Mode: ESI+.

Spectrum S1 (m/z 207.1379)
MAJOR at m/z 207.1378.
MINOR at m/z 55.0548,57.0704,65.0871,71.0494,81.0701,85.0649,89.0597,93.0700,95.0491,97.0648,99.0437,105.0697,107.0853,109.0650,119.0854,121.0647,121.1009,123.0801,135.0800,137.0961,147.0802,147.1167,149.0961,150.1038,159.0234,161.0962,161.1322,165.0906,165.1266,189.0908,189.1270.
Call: Composition C13H19O2+; not identified further. Retention time: 195 s.
Peak formulas, by exact mass: 55.0548 = C4H7+; 57.0704 = C4H9+; 71.0494 = C4H7O+; 81.0701 = C6H9+; 85.0649 = C5H9O+; 93.0700 = C7H9+; 95.0491 = C6H7O+; 97.0648 = C6H9O+; 99.0437 = C5H7O2+; 105.0697 = C8H9+; 107.0853 = C8H11+; 109.0650 = C7H9O+; 119.0854 = C9H11+; 121.0647 = C8H9O+; 121.1009 = C9H13+; 123.0801 = C8H11O+; 135.0800 = C9H11O+; 137.0961 = C9H13O+; 147.0802 = C10H11O+; 147.1167 = C11H15+; 149.0961 = C10H13O+; 150.1038 = C10H14O+•; 161.0962 = C11H13O+; 161.1322 = C12H17+; 165.0906 = C10H13O2+; 165.1266 = C11H17O+; 189.1270 = C13H17O+; 207.1378 = C13H19O2+ (precursor)

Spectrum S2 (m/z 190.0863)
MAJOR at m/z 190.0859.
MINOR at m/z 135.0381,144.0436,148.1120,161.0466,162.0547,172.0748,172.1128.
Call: Likely formula C11H11NO2 ([M+H]+, ion C11H12NO2+). Retention time: 223 s.
Peak formulas, by exact mass: 144.0436 = C9H6NO+; 161.0466 = C9H7NO2+•; 162.0547 = C9H8NO2+; 172.0748 = C11H10NO+; 190.0859 = C11H12NO2+ (precursor)
Ranked candidates for C11H11NO2 [M+H]+: CCOC(=O)c1c[nH]c2ccccc12: 0.11; other: 0.89

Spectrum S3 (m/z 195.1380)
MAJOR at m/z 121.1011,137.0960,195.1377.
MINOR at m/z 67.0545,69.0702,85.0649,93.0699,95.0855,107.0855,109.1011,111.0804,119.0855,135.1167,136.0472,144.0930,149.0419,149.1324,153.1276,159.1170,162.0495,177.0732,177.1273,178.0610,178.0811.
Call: Composition C12H19O2+; not identified further. Retention time: 235 s.
Peak formulas, by exact mass: 85.0649 = C5H9O+; 93.0699 = C7H9+; 107.0855 = C8H11+; 109.1011 = C8H13+; 111.0804 = C7H11O+; 119.0855 = C9H11+; 121.1011 = C9H13+; 135.1167 = C10H15+; 137.0960 = C9H13O+; 149.1324 = C11H17+; 159.1170 = C12H15+; 177.1273 = C12H17O+; 195.1377 = C12H19O2+ (precursor)

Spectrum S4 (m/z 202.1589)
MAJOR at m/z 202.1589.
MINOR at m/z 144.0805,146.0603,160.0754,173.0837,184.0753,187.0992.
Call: No annotation. Retention time: 222 s.

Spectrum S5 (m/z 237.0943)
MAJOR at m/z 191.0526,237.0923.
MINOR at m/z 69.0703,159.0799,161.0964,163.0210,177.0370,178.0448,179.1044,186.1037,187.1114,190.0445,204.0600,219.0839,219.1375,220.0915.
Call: Unassigned. Retention time: 227 s.

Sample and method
Source given for the study: environmental samples
MS platform: Q Exactive
Method: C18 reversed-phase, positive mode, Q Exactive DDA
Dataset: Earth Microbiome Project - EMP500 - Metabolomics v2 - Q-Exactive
